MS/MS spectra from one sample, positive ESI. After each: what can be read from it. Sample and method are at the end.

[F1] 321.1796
{"mz_array": [97.0641,99.0434,108.0436,122.0593,138.0906,139.0940,140.1062,150.0542,151.0575,152.0698,164.0698,182.0804,216.1008,230.1164,244.1320,245.1351,271.1432,272.1268,273.1300,276.1579,289.1532,290.1567,303.1688,304.1525,305.1563,321.1797], "intensity_array": [53,21,16,66,159,11,109,444,30,59,120,14,12,56,124,17,17,594,83,21,1000,140,25,117,20,62], "ann": ["C6H9O+","","","C7H8NO+","C8H12NO+","","C8H14NO+","C8H8NO2+","","C8H10NO2+","C9H10NO2+","","","C14H16NO2+ (C3H9NO2 lost)","C15H18NO2+ (C2H7NO2 lost)","","","C16H18NO3+ (CH7NO lost)","","","C16H21N2O3+ (CH4O lost)","","","C17H22NO4+ (NH3 lost)","","precursor"]}
Annotation: Ion C17H25N2O4+, likely [M+H]+ of C17H24N2O4; structure open. (p = 0.86). Eluted at 353 s.

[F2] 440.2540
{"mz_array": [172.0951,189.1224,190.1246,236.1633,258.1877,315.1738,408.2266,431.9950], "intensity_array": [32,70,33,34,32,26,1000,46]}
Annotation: Unassigned. Eluted at 371 s.

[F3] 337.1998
{"mz_array": [97.0276,123.0796,129.0538,151.0744,161.0953,173.1315,179.1061,189.0899,189.1263,191.1418,207.1366,209.1519,213.1276,217.1216,221.1150,231.1006,235.1315,236.1349,245.0790,245.1143,249.1096,259.0941,259.1314,263.1222,277.1439,277.1791,278.1370,281.1375,287.1629,305.1458,305.1738,306.1322,306.1764,319.1538,319.1888,337.1991], "intensity_array": [125,12,64,180,19,10,15,13,58,37,79,26,12,21,11,18,827,48,10,15,35,10,20,10,12,14,12,18,32,25,122,13,15,12,49,1000], "ann": ["C5H5O2+","","C6H9O3+","C9H11O2+","","","","","C13H17O+","C13H19O+","C13H19O2+","","","","","","C14H19O3+","","","","C14H17O4+ (C5H12O lost)","","","","","","","","","","","","","","C19H27O4+ (H2O lost)","precursor"]}
Annotation: Ion C19H29O5+, likely [M+H]+ of C19H28O5; structure open. (p = 0.81). Eluted at 379 s.

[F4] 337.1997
{"mz_array": [97.0276,123.0797,129.0538,147.0433,151.0744,152.0777,161.0951,173.1316,179.1055,189.1262,190.1318,191.1419,207.1366,208.1413,209.1523,213.1262,217.1212,231.1007,231.1359,235.1314,236.1348,249.1103,277.1784,281.1363,287.1623,293.1734,305.1730,306.1752,319.1889,337.1988], "intensity_array": [152,11,69,10,196,13,19,11,13,62,10,48,94,13,27,12,14,12,22,891,95,30,11,18,26,10,126,21,46,1000], "ann": ["C5H5O2+","","C6H9O3+","","C9H11O2+","","","","","C13H17O+","","C13H19O+","C13H19O2+","","","","","","","C14H19O3+","","","","","","","C18H25O4+ (CH4O lost)","","C19H27O4+ (H2O lost)","precursor"]}
Annotation: Composition C19H29O5+; not identified further. (p = 1.00). Eluted at 394 s.

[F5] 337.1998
{"mz_array": [97.0276,129.0538,147.0432,151.0745,152.0781,161.0951,173.1324,179.1057,189.1264,190.1338,191.1419,193.0853,203.1054,207.1367,208.1420,209.1520,213.1266,217.1205,217.1569,231.1003,231.1364,235.1315,236.1347,249.1101,249.1448,259.1308,275.1620,277.1764,281.1368,287.1628,293.1736,305.1404,305.1728,306.1744,319.1890,337.1988], "intensity_array": [129,67,15,188,9,20,10,14,54,9,46,9,9,93,10,22,13,16,9,11,31,838,75,34,9,11,8,10,15,29,13,10,130,14,44,1000], "ann": ["C5H5O2+","C6H9O3+","","C9H11O2+","","","","","C13H17O+","","C13H19O+","","","C13H19O2+","","","","","","","","C14H19O3+","","C14H17O4+ (C5H12O lost)","","","","","","","","","C18H25O4+ (CH4O lost)","","C19H27O4+ (H2O lost)","precursor"]}
Annotation: Composition C19H29O5+; not identified further. (p = 1.00). Eluted at 395 s.

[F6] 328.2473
{"mz_array": [140.1058,158.1162,176.1272], "intensity_array": [383,1000,693], "ann": ["C8H14NO+","C8H16NO2+","C8H18NO3+"]}
Annotation: Composition C18H34NO4+; not identified further. (p = 1.00). Eluted at 405 s.

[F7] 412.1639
{"mz_array": [91.0535,107.0484,108.0517,200.0806,261.1008,262.1037,278.1272,279.1309,288.1114,289.1145,334.1166,394.1526,395.1550,412.1632], "intensity_array": [16,178,14,9,49,9,609,112,101,20,7,31,10,1000], "ann": ["C7H7+ benzyl/tropylium","C7H7O+ hydroxybenzyl","","C11H10N3O+","C17H13N2O+ from *c1ncc(-c2ccc(O)cc2)nc1Cc1ccccc1","","C17H16N3O+","","C18H14N3O+","","C19H16N3O3+ from *Cc1nc(-c2ccc(O)cc2)cnc1N=C(O)Cc1ccc(O)cc1","C25H20N3O2+ (H2O lost)","","precursor"]}
Annotation: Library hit: Coelenteramide; C25H21N3O3; [M+H]+; OC(Cc1ccc(O)cc1)=Nc1ncc(-c2ccc(O)cc2)nc1Cc1ccccc1. Eluted at 410 s.

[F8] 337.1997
{"mz_array": [97.0276,123.0797,129.0537,133.0999,151.0744,153.0896,155.0300,161.0952,179.1044,189.1261,191.1418,193.0846,203.1052,207.1366,209.1525,213.1262,217.1204,221.1145,231.0997,231.1355,235.1314,236.1349,245.1155,249.1100,259.1303,263.1253,277.1169,277.1424,277.1786,281.1360,287.1623,305.1359,305.1725,319.1532,319.1882,337.1983], "intensity_array": [80,11,38,8,150,8,8,17,9,43,16,10,8,69,16,9,15,10,14,10,593,25,14,28,14,10,9,10,9,16,23,27,99,10,38,1000], "ann": ["C5H5O2+","","C6H9O3+","","C9H11O2+","","","","","C13H17O+","","","","C13H19O2+","","","","","","","C14H19O3+","","","C14H17O4+ (C5H12O lost)","","","","","","","","","C18H25O4+ (CH4O lost)","","C19H27O4+ (H2O lost)","precursor"]}
Annotation: Composition C19H29O5+; not identified further. (p = 1.00). Eluted at 414 s.

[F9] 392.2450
{"mz_array": [55.0539,69.0692,86.9890,111.1159,114.0540,119.0152,129.1263,148.0415,161.0984,187.1131,198.1108,202.0913,229.1247,230.1373,247.1346,258.1499,262.1079,264.1254,265.1429,276.1606,300.1263,304.1586,314.1451,318.1382,332.1552,332.1887,332.2216,342.1389,354.2401,356.2562,360.1491,360.1786,360.2177,374.1996,374.2349,384.0006], "intensity_array": [20,707,49,1000,30,734,176,116,92,19,53,24,26,128,457,60,44,41,32,55,22,24,19,26,43,27,68,20,44,17,53,58,23,40,31,23], "ann": ["","C5H9+","C3H3OS+","C8H15+","","C4H7O2S+","C8H17O+","C5H10NO2S+","C8H17OS+","","C10H16NO3+","","","C11H20NO4+","C12H23O3S+","C13H24NO2S+","C11H20NO4S+","C11H22NO4S+","","C13H26NO3S+","","","","","","","","","","","","","","","",""]}
Annotation: Best ion formula, uncertain: C19H38NO5S+. (p = 0.65). Eluted at 428 s.

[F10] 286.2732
{"mz_array": [59.0487,101.0590,102.0623,186.2207,286.2727], "intensity_array": [5,244,13,14,1000], "ann": ["","C5H9O2+","","C12H28N+","precursor"]}
Annotation: Composition C17H36NO2+; not identified further. (p = 1.00). Eluted at 442 s.

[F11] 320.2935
{"mz_array": [69.0693,83.0848,91.0535,97.1003,107.0846,111.1160,136.1112,137.1147,183.1731,212.2360,228.2309,229.1577,261.1452,320.2928], "intensity_array": [9,12,39,22,7,13,130,11,23,34,37,7,6,1000], "ann": ["C5H9+","C6H11+","C7H7+","C7H13+","C8H11+","C8H15+","C9H14N+","","C12H23O+","C14H30N+","C14H30NO+ (C7H8 lost)","","","precursor"]}
Annotation: Composition C21H38NO+; not identified further. (p = 1.00). Eluted at 453 s.

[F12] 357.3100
{"mz_array": [139.0747,155.1423,240.2310,297.1469,325.1448], "intensity_array": [23,30,1000,29,20], "ann": ["","","C15H30NO+","",""]}
Annotation: Composition C20H41N2O3+; not identified further. (p = 1.00). Eluted at 462 s.
Chance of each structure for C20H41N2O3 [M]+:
- CCCCCCCCCCCC(=O)NCCC[N+](C)(C)CC(=O)OC 11%
- not listed 89%

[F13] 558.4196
{"mz_array": [59.0492,63.0302,73.0646,74.9630,99.0804,115.0752,117.0536,117.0900,129.0899,131.0692,145.0856,175.1317,184.0728,207.1802,229.0634,233.1739,385.7076], "intensity_array": [668,34,56,33,74,109,69,1000,65,199,80,306,80,46,40,45,41], "ann": ["C3H7O+","","C4H9O+","","C6H11O+","C6H11O2+","C5H9O3+","C6H13O2+","C7H13O2+","C6H11O3+","C7H13O3+","C9H19O3+","","","","C12H25O4+",""]}
Annotation: PPG (9), CC(O)COC(C)COC(C)COC(C)COC(C)COC(C)COC(C)COC(C)COC(C)CO; C27H56O10, [M+NH4]+. No standard was run. (p = 0.92). Eluted at 463 s.
Chance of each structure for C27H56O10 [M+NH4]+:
- PPG (9), CC(O)COC(C)COC(C)COC(C)COC(C)COC(C)COC(C)COC(C)COC(C)CO 92%
- not listed 8%

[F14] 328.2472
{"mz_array": [81.0694,95.0849,98.0958,99.0798,123.0798,135.1162,140.1063,141.0903,141.1098,153.1267,158.1168,159.1202,176.1273,177.1308,310.2364,311.2413,328.2469], "intensity_array": [12,19,19,22,31,39,243,55,18,20,1000,71,725,50,124,21,192], "ann": ["","","","","C8H11O+","C10H15+","C8H14NO+","","","","C8H16NO2+","","C8H18NO3+","","C18H32NO3+ (H2O lost)","","precursor"]}
Annotation: C18H33NO4, [M+H]+, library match (level 2). SMILES CC1CCCCCCCC(=O)NC(CC(C)C)C(O)CC(=O)O1. Eluted at 471 s.

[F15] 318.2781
{"mz_array": [91.0534,109.1003,136.1112,183.1732,184.1765,226.2151,318.2771], "intensity_array": [17,11,72,1000,131,16,243], "ann": ["","","C9H14N+","C12H23O+","","","precursor"]}
Annotation: Composition C21H36NO+; not identified further. (p = 1.00). Eluted at 473 s.

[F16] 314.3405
{"mz_array": [83.0848,158.1893,283.1702,297.1850,314.3402], "intensity_array": [6,17,7,6,1000], "ann": ["C6H11+","C10H24N+","","","precursor"]}
Annotation: Composition C20H44NO+; not identified further. (p = 0.95). Eluted at 478 s.
Chance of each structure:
- dimethyl-(nonoxymethyl)-octylazanium, CCCCCCCCCOC[N+](C)(C)CCCCCCCC as [M]+ 14%
- 1-(decylamino)decan-2-ol, CCCCCCCCCCNCC(O)CCCCCCCC as [M+H]+ 3%
- not listed 83%

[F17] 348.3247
{"mz_array": [77.0461,91.0535,109.0997,127.1115,136.1106,144.8170,155.1423,158.1890,172.1321,184.2041,186.2204,213.1824,215.0616,240.2680,256.2616,284.2787,310.3080,312.3241,321.8683,325.9984,331.9848,346.1740,348.3247], "intensity_array": [9,53,11,9,9,8,17,27,21,21,22,14,7,51,125,8,12,105,8,10,13,9,1000], "ann": ["","C7H7+","C8H13+","C8H15O+","C9H14N+","","C10H19O+","C10H24N+","","C12H26N+","C12H28N+","","","","C16H34NO+ (C7H8 lost)","","C20H40NO+ (C3H2 lost)","","","","","","precursor"]}
Annotation: Composition C23H42NO+; not identified further. (p = 1.00). Eluted at 490 s.

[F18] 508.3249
{"mz_array": [60.0806,86.0957,104.1061,132.1010,178.1064,234.1333,252.1443,503.9954,504.9962,508.3223], "intensity_array": [11,25,798,289,73,9,8,15,10,1000], "ann": ["","","C5H14NO+","C6H14NO2+","C7H16NO4+","","","","","precursor"]}
Annotation: Composition C28H46NO7+; not identified further. (p = 0.93). Eluted at 493 s.

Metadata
Source given for the study: environmental samples
Instrument: LTQ Orbitrap Elite
Material: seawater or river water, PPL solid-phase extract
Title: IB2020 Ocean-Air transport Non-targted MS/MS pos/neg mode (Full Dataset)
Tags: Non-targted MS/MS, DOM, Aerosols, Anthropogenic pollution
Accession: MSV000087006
